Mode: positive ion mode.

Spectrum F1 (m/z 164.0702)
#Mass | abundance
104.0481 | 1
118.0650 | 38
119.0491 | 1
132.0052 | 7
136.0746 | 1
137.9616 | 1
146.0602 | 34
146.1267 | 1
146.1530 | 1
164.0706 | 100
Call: Composition C9H10NO2+; not identified further. (p = 1.00). RT = 166 s.
Assigned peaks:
164.0706 C9H10NO2+ (precursor)
146.0602 C9H8NO+ (loss of H2O)
118.0650 C8H8N+ (loss of CH2O2)

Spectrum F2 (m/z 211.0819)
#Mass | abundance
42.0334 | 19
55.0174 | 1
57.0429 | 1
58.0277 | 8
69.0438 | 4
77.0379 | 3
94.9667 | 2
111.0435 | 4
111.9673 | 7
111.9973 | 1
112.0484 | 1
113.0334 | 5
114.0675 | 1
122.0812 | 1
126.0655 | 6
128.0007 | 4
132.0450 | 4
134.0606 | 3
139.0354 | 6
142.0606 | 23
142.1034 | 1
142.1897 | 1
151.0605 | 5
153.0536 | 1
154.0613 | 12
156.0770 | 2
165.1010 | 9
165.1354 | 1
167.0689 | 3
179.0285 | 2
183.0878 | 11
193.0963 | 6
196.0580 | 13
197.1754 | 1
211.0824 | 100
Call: Ion C8H11N4O3+, likely [M+H]+ of C8H10N4O3; structure open. Class: Imidazopyrimidines. (p = 0.98). RT = 179 s.
Chance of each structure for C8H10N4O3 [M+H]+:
16% 1,3,9-trimethyluric acid, Cn1c(=O)c2[nH]c(=O)n(C)c2n(C)c1=O
14% 1,3,7-trimethyluric acid, Cn1c(=O)c2c(nc(O)n2C)n(C)c1=O
5% 1,7,9-trimethyl-3H-purine-2,6,8-trione, Cn1c(=O)[nH]c2c(c1=O)n(C)c(=O)n2C
65% not listed
Assigned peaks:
211.0824 C8H11N4O3+ (precursor)
196.0580 C7H8N4O3+•
183.0878 C7H11N4O2+ (loss of CO)
167.0689 C7H9N3O2+•
156.0770 C6H10N3O2+ (loss of C2HNO)
154.0613 C6H8N3O2+ (loss of C2H3NO)
151.0605 C6H7N4O+ (loss of C2H4O2)
142.0606 C5H8N3O2+ (loss of C3H3NO)
126.0655 C5H8N3O+ (loss of C3H3NO2)
113.0334 C4H5N2O2+ (loss of C4H6N2O)
111.0435 C6H7O2+
77.0379 C6H5+
69.0438 C3H5N2+
55.0174 C3H3O+
42.0334 C2H4N+

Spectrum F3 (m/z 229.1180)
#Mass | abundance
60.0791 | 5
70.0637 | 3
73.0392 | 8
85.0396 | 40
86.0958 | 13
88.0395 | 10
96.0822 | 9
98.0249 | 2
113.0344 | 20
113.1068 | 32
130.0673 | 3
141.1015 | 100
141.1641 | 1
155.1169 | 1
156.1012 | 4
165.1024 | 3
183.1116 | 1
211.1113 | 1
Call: Ion C10H17N2O4+, likely [M+H]+ of C10H16N2O4; structure open. Class: Carboxylic acids and derivatives. (p = 0.97). RT = 185 s.
Chance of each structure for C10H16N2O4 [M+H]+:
10% 2-(5-butan-2-yl-3,6-dioxopiperazin-2-yl)acetic acid, CCC(C)C1NC(=O)C(CC(=O)O)NC1=O (in silico)
9% CC(C)CC1NC(=O)C(CC(=O)O)NC1=O
81% not listed
Assigned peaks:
141.1015 C7H13N2O+ (loss of C3H4O3)
113.1068 C6H13N2+
113.0344 C4H5N2O2+
88.0395 C3H6NO2+
86.0958 C5H12N+
85.0396 C3H5N2O+
73.0392 C2H5N2O+

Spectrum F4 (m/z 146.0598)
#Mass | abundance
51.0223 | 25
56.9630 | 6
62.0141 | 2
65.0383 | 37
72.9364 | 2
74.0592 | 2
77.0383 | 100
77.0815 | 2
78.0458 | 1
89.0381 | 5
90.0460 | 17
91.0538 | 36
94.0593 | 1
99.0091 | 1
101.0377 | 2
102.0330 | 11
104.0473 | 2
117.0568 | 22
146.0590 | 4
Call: Composition C9H8NO+; not identified further. Class: Quinolines and derivatives. (p = 1.00). RT = 183 s.
Assigned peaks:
146.0590 C9H8NO+ (precursor)
117.0568 C8H7N+•
102.0330 C7H4N+ (loss of C2H4O)
91.0538 C7H7+ (loss of C2HNO)
90.0460 C7H6+•
89.0381 C7H5+ (loss of C2H3NO)
77.0383 C6H5+ (loss of C3H3NO)
65.0383 C5H5+ (loss of C4H3NO)
51.0223 C4H3+ (loss of C5H5NO)

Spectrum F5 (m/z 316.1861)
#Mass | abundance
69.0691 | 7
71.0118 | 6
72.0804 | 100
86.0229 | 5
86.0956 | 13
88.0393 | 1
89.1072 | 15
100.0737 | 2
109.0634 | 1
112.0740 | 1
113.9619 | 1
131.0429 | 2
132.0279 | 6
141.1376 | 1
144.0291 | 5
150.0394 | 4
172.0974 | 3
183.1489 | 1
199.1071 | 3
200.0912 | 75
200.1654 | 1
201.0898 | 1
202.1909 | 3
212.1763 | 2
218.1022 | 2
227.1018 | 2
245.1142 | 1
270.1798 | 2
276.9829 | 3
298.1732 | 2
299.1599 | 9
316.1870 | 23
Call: Ion C14H26N3O5+, likely [M+H]+ of C14H25N3O5; structure open. Class: Carboxylic acids and derivatives. (p = 0.99). RT = 157 s.
Chance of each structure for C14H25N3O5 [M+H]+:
37% CC(C)CC(NC(=O)C1OC1C(=O)O)C(=O)NCCCCN
11% CCC(C)C(NC(=O)C1OC1C(=O)O)C(=O)NCCCCN
52% not listed
Assigned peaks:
316.1870 C14H26N3O5+ (precursor)
299.1599 C14H23N2O5+ (loss of NH3)
200.0912 C9H14NO4+
144.0291 C5H6NO4+
132.0279 C4H6NO4+
89.1072 C4H13N2+
86.0956 C5H12N+
86.0229 C3H4NO2+
72.0804 C4H10N+
71.0118 C3H3O2+
69.0691 C5H9+

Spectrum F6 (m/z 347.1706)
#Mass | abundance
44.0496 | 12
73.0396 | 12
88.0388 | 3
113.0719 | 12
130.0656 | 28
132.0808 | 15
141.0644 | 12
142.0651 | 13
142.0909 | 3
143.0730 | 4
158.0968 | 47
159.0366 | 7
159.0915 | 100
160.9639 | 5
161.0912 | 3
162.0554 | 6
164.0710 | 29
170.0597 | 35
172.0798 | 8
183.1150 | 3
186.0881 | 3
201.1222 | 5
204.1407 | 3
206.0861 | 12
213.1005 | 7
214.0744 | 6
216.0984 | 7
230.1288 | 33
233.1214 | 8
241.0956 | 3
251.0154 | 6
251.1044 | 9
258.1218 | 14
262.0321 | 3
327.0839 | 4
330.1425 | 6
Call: Ion C17H23N4O4+, likely [M+H]+ of C17H22N4O4; structure open. (p = 0.81). RT = 189 s.
Chance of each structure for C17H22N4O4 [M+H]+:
21% CC(NC(=O)C(C)NC(=O)C(N)Cc1c[nH]c2ccccc12)C(=O)O
16% CC(N)C(=O)NC(Cc1c[nH]c2ccccc12)C(=O)NC(C)C(=O)O
63% not listed
Assigned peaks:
330.1425 C17H20N3O4+ (loss of NH3)
258.1218 C14H16N3O2+ (loss of C3H7NO2)
230.1288 C13H16N3O+
201.1222 C9H17N2O3+
170.0597 C11H8NO+
164.0710 C9H10NO2+
162.0554 C9H8NO2+
159.0915 C10H11N2+
158.0968 C11H12N+
142.0651 C10H8N+
132.0808 C9H10N+
130.0656 C9H8N+
73.0396 C2H5N2O+
44.0496 C2H6N+

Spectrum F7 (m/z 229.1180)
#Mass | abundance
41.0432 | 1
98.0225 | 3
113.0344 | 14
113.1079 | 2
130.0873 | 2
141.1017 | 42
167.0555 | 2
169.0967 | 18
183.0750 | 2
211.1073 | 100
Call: Ion C10H17N2O4+, likely [M+H]+ of C10H16N2O4; structure open. Class: Carboxylic acids and derivatives. (p = 0.98). RT = 187 s.
Chance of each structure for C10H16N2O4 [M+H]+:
21% CC(C)CC1NC(=O)C(CC(=O)O)NC1=O
4% 2-(5-butan-2-yl-3,6-dioxopiperazin-2-yl)acetic acid, CCC(C)C1NC(=O)C(CC(=O)O)NC1=O (in silico)
75% not listed
Assigned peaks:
211.1073 C10H15N2O3+ (loss of H2O)
169.0967 C8H13N2O2+ (loss of C2H4O2)
141.1017 C7H13N2O+ (loss of C3H4O3)
113.0344 C4H5N2O2+

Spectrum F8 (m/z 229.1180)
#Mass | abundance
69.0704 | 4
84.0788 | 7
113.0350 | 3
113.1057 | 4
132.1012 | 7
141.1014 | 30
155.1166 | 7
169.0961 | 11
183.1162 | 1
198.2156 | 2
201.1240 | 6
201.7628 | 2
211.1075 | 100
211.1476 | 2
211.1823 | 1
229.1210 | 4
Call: Ion C10H17N2O4+, likely [M+H]+ of C10H16N2O4; structure open. Class: Carboxylic acids and derivatives. (p = 0.97). RT = 188 s.
Chance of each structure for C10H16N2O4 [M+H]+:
21% CC(C)CC1NC(=O)C(CC(=O)O)NC1=O
4% 2-(5-butan-2-yl-3,6-dioxopiperazin-2-yl)acetic acid, CCC(C)C1NC(=O)C(CC(=O)O)NC1=O (in silico)
75% not listed
Assigned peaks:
211.1075 C10H15N2O3+ (loss of H2O)
169.0961 C8H13N2O2+ (loss of C2H4O2)
155.1166 C8H15N2O+ (loss of C2H2O3)
141.1014 C7H13N2O+ (loss of C3H4O3)
132.1012 C6H14NO2+ (loss of C4H3NO2)
69.0704 C5H9+

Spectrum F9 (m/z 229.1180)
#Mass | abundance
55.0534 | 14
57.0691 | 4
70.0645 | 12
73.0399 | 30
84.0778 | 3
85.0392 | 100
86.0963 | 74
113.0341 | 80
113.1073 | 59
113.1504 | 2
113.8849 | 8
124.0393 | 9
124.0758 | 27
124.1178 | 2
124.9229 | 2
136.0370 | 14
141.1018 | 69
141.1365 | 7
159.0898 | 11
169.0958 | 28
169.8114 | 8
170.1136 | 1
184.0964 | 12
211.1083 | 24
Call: Ion C10H17N2O4+, likely [M+H]+ of C10H16N2O4; structure open. (p = 0.95). RT = 188 s.
Chance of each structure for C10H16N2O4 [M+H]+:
10% 2-(5-butan-2-yl-3,6-dioxopiperazin-2-yl)acetic acid, CCC(C)C1NC(=O)C(CC(=O)O)NC1=O (in silico)
9% CC(C)CC1NC(=O)C(CC(=O)O)NC1=O
81% not listed
Assigned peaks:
184.0964 C9H14NO3+ (loss of CH3NO)
169.0958 C8H13N2O2+ (loss of C2H4O2)
141.1018 C7H13N2O+ (loss of C3H4O3)
124.0758 C7H10NO+
124.0393 C6H6NO2+
113.1073 C6H13N2+
113.0341 C4H5N2O2+
86.0963 C5H12N+
85.0392 C3H5N2O+
73.0399 C2H5N2O+
70.0645 C4H8N+
55.0534 C4H7+

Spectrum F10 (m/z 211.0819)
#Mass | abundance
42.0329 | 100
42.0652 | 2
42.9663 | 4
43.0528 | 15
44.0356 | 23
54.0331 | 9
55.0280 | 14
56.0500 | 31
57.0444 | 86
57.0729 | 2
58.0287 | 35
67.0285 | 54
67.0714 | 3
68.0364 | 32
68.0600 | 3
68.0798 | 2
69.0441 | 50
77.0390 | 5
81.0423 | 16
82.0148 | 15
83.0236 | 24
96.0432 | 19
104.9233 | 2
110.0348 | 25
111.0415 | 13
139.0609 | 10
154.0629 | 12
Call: Ion C8H11N4O3+, likely [M+H]+ of C8H10N4O3; structure open. Class: Imidazopyrimidines. (p = 1.00). RT = 179 s.
Chance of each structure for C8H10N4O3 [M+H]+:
46% 1,3,7-trimethyluric acid, Cn1c(=O)c2c(nc(O)n2C)n(C)c1=O
14% 1,7,9-trimethyl-3H-purine-2,6,8-trione, Cn1c(=O)[nH]c2c(c1=O)n(C)c(=O)n2C
7% 1,3,9-trimethyluric acid, Cn1c(=O)c2[nH]c(=O)n(C)c2n(C)c1=O
3% COc1nc(=O)n(C)c2nc(O)n(C)c12 (in silico)
30% not listed
Assigned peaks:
139.0609 C5H7N4O+ (loss of C3H4O2)
111.0415 C4H5N3O+•
110.0348 C4H4N3O+
83.0236 C3H3N2O+
77.0390 C6H5+
69.0441 C3H5N2+
67.0285 C3H3N2+
58.0287 C2H4NO+
57.0444 C2H5N2+
56.0500 C3H6N+
55.0280 C2H3N2+
54.0331 C3H4N+
42.0329 C2H4N+

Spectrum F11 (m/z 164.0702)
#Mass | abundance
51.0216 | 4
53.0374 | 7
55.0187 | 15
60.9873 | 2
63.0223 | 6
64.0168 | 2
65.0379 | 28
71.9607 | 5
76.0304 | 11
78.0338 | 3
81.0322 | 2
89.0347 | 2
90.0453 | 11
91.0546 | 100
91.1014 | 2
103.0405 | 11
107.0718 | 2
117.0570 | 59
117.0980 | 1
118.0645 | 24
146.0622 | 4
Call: Composition C9H10NO2+; not identified further. (p = 1.00). RT = 167 s.
Assigned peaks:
118.0645 C8H8N+ (loss of CH2O2)
117.0570 C8H7N+•
103.0405 C7H5N+•
91.0546 C7H7+ (loss of C2H3NO2)
90.0453 C7H6+•
76.0304 C6H4+•
65.0379 C5H5+ (loss of C4H5NO2)
63.0223 C5H3+
55.0187 C3H3O+

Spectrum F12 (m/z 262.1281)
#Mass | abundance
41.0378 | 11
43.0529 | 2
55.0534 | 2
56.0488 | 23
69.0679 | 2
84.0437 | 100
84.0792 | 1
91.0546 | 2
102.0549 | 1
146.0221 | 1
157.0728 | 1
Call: Ion C11H20NO6+, likely [M+H]+ of C11H19NO6; structure open. (p = 0.99). RT = 192 s.
Assigned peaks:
84.0437 C4H6NO+
56.0488 C3H6N+
41.0378 C3H5+

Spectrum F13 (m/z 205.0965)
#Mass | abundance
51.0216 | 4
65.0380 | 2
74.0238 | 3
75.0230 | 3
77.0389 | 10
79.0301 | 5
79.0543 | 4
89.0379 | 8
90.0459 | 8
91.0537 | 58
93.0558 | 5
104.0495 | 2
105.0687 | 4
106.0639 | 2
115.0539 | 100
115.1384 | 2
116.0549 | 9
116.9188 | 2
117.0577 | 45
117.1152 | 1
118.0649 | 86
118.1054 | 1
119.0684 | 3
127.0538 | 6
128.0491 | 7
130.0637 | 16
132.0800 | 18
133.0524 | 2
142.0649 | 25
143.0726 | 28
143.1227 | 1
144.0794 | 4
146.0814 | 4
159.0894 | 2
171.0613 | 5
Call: Ion C11H13N2O2+, likely [M+H]+ of C11H12N2O2; structure open. (p = 0.96). RT = 171 s.
Chance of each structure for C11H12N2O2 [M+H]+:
30% Tryptophan, NC(Cc1c[nH]c2ccccc12)C(=O)O
70% not listed
Assigned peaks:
144.0794 C10H10N+ (loss of CH3NO2)
143.0726 C10H9N+•
142.0649 C10H8N+ (loss of CH5NO2)
132.0800 C9H10N+ (loss of C2H3NO2)
128.0491 C9H6N+ (loss of C2H7NO2)
127.0538 C10H7+ (loss of CH6N2O2)
118.0649 C8H8N+ (loss of C3H5NO2)
117.0577 C8H7N+•
115.0539 C9H7+ (loss of C2H6N2O2)
91.0537 C7H7+
89.0379 C7H5+
77.0389 C6H5+

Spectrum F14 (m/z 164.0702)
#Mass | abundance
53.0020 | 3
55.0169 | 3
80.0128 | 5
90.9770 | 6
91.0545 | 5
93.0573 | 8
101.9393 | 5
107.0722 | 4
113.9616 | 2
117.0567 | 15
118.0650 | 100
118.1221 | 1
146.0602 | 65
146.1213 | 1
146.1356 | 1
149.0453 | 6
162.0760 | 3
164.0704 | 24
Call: Composition C9H10NO2+; not identified further. (p = 1.00). RT = 166 s.
Assigned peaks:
164.0704 C9H10NO2+ (precursor)
146.0602 C9H8NO+ (loss of H2O)
118.0650 C8H8N+ (loss of CH2O2)
117.0567 C8H7N+•
91.0545 C7H7+ (loss of C2H3NO2)
80.0128 C4H2NO+ (loss of C5H8O)

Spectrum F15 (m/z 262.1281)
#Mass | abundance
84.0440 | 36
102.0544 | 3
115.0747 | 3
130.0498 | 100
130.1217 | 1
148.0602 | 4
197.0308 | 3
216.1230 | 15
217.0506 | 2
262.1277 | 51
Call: Ion C11H20NO6+, likely [M+H]+ of C11H19NO6; structure open. (p = 0.99). RT = 194 s.
Assigned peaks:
262.1277 C11H20NO6+ (precursor)
216.1230 C10H18NO4+ (loss of CH2O2)
130.0498 C5H8NO3+
84.0440 C4H6NO+

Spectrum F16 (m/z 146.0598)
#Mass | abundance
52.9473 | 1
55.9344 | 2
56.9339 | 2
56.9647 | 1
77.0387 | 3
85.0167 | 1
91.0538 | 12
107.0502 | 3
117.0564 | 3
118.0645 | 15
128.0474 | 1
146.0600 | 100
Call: Composition C9H8NO+; not identified further. (p = 1.00). RT = 184 s.
Assigned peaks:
146.0600 C9H8NO+ (precursor)
118.0645 C8H8N+ (loss of CO)
117.0564 C8H7N+•
91.0538 C7H7+ (loss of C2HNO)
77.0387 C6H5+ (loss of C3H3NO)

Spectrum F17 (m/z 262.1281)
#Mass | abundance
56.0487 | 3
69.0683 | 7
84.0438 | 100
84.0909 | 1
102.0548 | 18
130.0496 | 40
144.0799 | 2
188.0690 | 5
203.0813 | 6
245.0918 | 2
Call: Ion C11H20NO6+, likely [M+H]+ of C11H19NO6; structure open. Class: Carboxylic acids and derivatives. (p = 0.99). RT = 194 s.
Chance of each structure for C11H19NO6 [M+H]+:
13% CC(C)CC(O)C(=O)NC(CCC(=O)O)C(=O)O
9% O=C(O)CCC(NC(=O)CCCCCO)C(=O)O (in silico)
78% not listed
Assigned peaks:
130.0496 C5H8NO3+
102.0548 C4H8NO2+
84.0438 C4H6NO+

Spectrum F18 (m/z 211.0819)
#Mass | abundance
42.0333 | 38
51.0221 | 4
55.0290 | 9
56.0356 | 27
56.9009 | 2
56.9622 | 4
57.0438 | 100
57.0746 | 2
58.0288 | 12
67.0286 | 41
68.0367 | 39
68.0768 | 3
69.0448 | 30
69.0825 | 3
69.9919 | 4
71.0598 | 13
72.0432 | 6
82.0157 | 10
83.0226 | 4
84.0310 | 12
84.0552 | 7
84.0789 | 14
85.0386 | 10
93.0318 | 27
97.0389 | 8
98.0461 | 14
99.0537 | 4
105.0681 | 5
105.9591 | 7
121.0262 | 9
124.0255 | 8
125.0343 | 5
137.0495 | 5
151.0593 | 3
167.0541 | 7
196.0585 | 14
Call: Ion C8H11N4O3+, likely [M+H]+ of C8H10N4O3; structure open. Class: Imidazopyrimidines. (p = 0.92). RT = 177 s.
Chance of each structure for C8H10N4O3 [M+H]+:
27% 1,3,7-trimethyluric acid, Cn1c(=O)c2c(nc(O)n2C)n(C)c1=O
8% 8-methoxy-1,3-dimethyl-7H-purine-2,6-dione, COc1nc2c([nH]1)c(=O)n(C)c(=O)n2C
7% 1,3,9-trimethyluric acid, Cn1c(=O)c2[nH]c(=O)n(C)c2n(C)c1=O
3% 2-methoxy-1,7-dimethyl-9H-purine-6,8-dione, COc1nc2nc(O)n(C)c2c(=O)n1C (in silico)
55% not listed
Assigned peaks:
196.0585 C7H8N4O3+•
125.0343 C5H5N2O2+ (loss of C3H6N2O)
97.0389 C4H5N2O+
93.0318 C4H3N3+•
85.0386 C3H5N2O+
84.0552 C3H6N3+
71.0598 C3H7N2+
69.9919 C2NO2+
69.0448 C3H5N2+
67.0286 C3H3N2+
58.0288 C2H4NO+
57.0438 C2H5N2+
55.0290 C2H3N2+
51.0221 C4H3+
42.0333 C2H4N+

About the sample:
Organism or sample type: Aspergillus section Flavi
Instrument: Agilent Quadrupole Time-of-Flight LC/MS
Sample: medium: Czapek yeast agar (CYA); extract: isopropanol:ethyl acetate (1:3) with 1% formic acid; time: 7 days; material: agar culture plugs
Study: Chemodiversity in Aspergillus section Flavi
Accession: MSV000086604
